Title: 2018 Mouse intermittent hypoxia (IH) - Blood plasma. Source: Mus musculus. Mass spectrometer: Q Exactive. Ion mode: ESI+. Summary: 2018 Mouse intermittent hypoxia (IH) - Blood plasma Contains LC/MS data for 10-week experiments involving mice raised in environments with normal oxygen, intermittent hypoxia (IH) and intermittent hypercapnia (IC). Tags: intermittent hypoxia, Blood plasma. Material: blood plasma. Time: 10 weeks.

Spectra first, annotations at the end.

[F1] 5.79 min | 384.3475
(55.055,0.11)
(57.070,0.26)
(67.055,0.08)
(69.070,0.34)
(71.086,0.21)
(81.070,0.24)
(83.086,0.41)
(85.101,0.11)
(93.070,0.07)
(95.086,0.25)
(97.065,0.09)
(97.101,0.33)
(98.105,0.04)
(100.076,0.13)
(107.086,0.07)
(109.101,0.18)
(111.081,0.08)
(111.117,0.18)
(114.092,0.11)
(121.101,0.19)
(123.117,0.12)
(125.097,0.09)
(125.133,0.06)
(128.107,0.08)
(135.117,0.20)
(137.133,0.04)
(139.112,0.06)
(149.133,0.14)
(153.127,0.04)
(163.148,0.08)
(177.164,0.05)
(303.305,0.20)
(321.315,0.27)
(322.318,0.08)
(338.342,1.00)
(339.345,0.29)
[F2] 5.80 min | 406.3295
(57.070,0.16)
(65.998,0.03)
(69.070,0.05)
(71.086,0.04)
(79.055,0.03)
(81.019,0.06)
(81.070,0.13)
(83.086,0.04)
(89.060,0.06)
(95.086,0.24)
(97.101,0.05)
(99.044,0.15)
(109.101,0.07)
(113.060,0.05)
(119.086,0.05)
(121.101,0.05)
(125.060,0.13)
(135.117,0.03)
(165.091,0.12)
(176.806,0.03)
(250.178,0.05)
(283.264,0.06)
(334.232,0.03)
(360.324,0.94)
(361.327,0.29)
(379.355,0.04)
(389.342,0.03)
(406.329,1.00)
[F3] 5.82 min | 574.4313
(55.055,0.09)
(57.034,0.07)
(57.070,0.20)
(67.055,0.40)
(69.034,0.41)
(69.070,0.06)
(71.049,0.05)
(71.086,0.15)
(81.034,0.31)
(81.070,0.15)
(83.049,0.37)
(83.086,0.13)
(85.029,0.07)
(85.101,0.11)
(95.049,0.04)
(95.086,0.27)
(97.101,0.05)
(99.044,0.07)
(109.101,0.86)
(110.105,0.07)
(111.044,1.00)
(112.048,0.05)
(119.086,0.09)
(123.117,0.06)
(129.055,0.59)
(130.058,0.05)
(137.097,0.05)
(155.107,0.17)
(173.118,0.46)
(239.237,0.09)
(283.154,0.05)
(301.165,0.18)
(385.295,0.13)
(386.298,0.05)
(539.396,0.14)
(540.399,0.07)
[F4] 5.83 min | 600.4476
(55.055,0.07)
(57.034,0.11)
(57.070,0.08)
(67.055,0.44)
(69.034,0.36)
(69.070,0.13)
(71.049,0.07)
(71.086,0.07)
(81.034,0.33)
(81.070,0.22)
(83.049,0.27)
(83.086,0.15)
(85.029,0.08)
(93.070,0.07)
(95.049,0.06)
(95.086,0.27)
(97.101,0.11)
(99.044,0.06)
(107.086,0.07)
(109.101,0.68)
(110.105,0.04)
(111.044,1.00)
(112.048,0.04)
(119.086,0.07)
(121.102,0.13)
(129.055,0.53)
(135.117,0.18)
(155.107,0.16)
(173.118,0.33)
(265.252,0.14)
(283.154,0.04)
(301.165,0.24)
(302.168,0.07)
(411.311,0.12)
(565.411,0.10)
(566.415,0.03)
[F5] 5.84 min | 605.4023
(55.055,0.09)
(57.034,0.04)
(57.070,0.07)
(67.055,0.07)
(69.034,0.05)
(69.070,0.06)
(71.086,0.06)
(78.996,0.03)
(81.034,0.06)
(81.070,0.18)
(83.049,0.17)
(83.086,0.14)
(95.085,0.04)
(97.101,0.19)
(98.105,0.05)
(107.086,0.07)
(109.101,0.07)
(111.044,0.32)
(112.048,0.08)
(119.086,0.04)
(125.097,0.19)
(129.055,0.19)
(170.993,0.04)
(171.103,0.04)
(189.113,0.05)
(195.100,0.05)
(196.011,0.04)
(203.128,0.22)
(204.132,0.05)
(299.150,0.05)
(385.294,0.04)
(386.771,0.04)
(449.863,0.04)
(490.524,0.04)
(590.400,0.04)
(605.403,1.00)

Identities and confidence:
F1 (384.3475): C23H46NO3+; most likely C23H45NO3 as [M+H]+. No structure assigned. (p = 0.98).
Peak formulas, by exact mass: m/z 338.342 C22H44NO+ loss of CH2O2; m/z 321.315 C22H41O+ loss of CH5NO2; m/z 303.305 C22H39+ loss of CH7NO3; m/z 177.164 C13H21+; m/z 163.148 C12H19+; m/z 153.127 C10H17O+; m/z 149.133 C11H17+; m/z 139.112 C9H15O+; m/z 137.133 C10H17+; m/z 135.117 C10H15+; m/z 128.107 C7H14NO+; m/z 125.133 C9H17+; m/z 125.097 C8H13O+; m/z 123.117 C9H15+; m/z 121.101 C9H13+; m/z 114.092 C6H12NO+; m/z 111.117 C8H15+; m/z 111.081 C7H11O+; m/z 109.101 C8H13+; m/z 107.086 C8H11+; m/z 100.076 C5H10NO+; m/z 97.101 C7H13+; m/z 97.065 C6H9O+; m/z 95.086 C7H11+; m/z 93.070 C7H9+; m/z 85.101 C6H13+; m/z 83.086 C6H11+; m/z 81.070 C6H9+; m/z 71.086 C5H11+; m/z 69.070 C5H9+; m/z 67.055 C5H7+; m/z 57.070 C4H9+; m/z 55.055 C4H7+
F2 (406.3295): C23H45NNaO3+; most likely C23H45NO3 as [M+Na]+. No structure assigned. Another ion of the same compound would help confirm this.
Peak formulas, by exact mass: m/z 406.329 C23H45NNaO3+ precursor; m/z 360.324 C22H43NNaO+ loss of CH2O2; m/z 283.264 C18H35O2+ loss of C5H10NNaO; m/z 250.178 C13H25NNaO2+ loss of C10H20O; m/z 165.091 C10H13O2+; m/z 125.060 C7H9O2+; m/z 121.101 C9H13+; m/z 119.086 C9H11+; m/z 113.060 C6H9O2+; m/z 109.101 C8H13+; m/z 99.044 C5H7O2+; m/z 97.101 C7H13+; m/z 95.086 C7H11+; m/z 83.086 C6H11+; m/z 81.070 C6H9+; m/z 71.086 C5H11+; m/z 69.070 C5H9+; m/z 57.070 C4H9+
F3 (574.4313): C31H60NO8+; most likely C31H56O8 as [M+NH4]+. No structure assigned.
Peak formulas, by exact mass: m/z 539.396 C31H55O7+ loss of H2O + NH3; m/z 385.295 C22H41O5+ loss of C9H19NO3; m/z 301.165 C15H25O6+; m/z 283.154 C15H23O5+; m/z 239.237 C16H31O+; m/z 173.118 C9H17O3+; m/z 155.107 C9H15O2+; m/z 137.097 C9H13O+; m/z 129.055 C6H9O3+; m/z 123.117 C9H15+; m/z 119.086 C9H11+; m/z 111.044 C6H7O2+; m/z 109.101 C8H13+; m/z 99.044 C5H7O2+; m/z 97.101 C7H13+; m/z 95.086 C7H11+; m/z 95.049 C6H7O+; m/z 85.101 C6H13+; m/z 85.029 C4H5O2+; m/z 83.086 C6H11+; m/z 83.049 C5H7O+; m/z 81.070 C6H9+; m/z 81.034 C5H5O+; m/z 71.086 C5H11+; m/z 71.049 C4H7O+; m/z 69.070 C5H9+; m/z 69.034 C4H5O+; m/z 67.055 C5H7+; m/z 57.070 C4H9+; m/z 57.034 C3H5O+; m/z 55.055 C4H7+
F4 (600.4476): C33H62NO8+; most likely C33H58O8 as [M+NH4]+. No structure assigned.
Peak formulas, by exact mass: m/z 565.411 C33H57O7+ loss of H2O + NH3; m/z 411.311 C24H43O5+ loss of C9H19NO3; m/z 301.165 C15H25O6+; m/z 265.252 C18H33O+; m/z 173.118 C9H17O3+; m/z 155.107 C9H15O2+; m/z 135.117 C10H15+; m/z 129.055 C6H9O3+; m/z 121.102 C9H13+; m/z 119.086 C9H11+; m/z 111.044 C6H7O2+; m/z 109.101 C8H13+; m/z 107.086 C8H11+; m/z 99.044 C5H7O2+; m/z 97.101 C7H13+; m/z 95.086 C7H11+; m/z 95.049 C6H7O+; m/z 93.070 C7H9+; m/z 85.029 C4H5O2+; m/z 83.086 C6H11+; m/z 83.049 C5H7O+; m/z 81.070 C6H9+; m/z 81.034 C5H5O+; m/z 71.086 C5H11+; m/z 71.049 C4H7O+; m/z 69.070 C5H9+; m/z 69.034 C4H5O+; m/z 67.055 C5H7+; m/z 57.070 C4H9+; m/z 57.034 C3H5O+; m/z 55.055 C4H7+
F5 (605.4023): C33H58NaO8+; most likely C33H58O8 as [M+Na]+. No structure assigned. Another ion of the same compound would help confirm this. (p = 0.92).
Peak formulas, by exact mass: m/z 605.403 C33H58NaO8+ precursor; m/z 385.294 C20H42NaO5+; m/z 299.150 C15H23O6+; m/z 203.128 C10H19O4+; m/z 195.100 C9H16NaO3+; m/z 189.113 C9H17O4+; m/z 171.103 C9H15O3+; m/z 129.055 C6H9O3+; m/z 125.097 C8H13O+; m/z 119.086 C9H11+; m/z 111.044 C6H7O2+; m/z 109.101 C8H13+; m/z 107.086 C8H11+; m/z 97.101 C7H13+; m/z 95.085 C7H11+; m/z 83.086 C6H11+; m/z 83.049 C5H7O+; m/z 81.070 C6H9+; m/z 81.034 C5H5O+; m/z 71.086 C5H11+; m/z 69.070 C5H9+; m/z 69.034 C4H5O+; m/z 67.055 C5H7+; m/z 57.070 C4H9+; m/z 57.034 C3H5O+; m/z 55.055 C4H7+
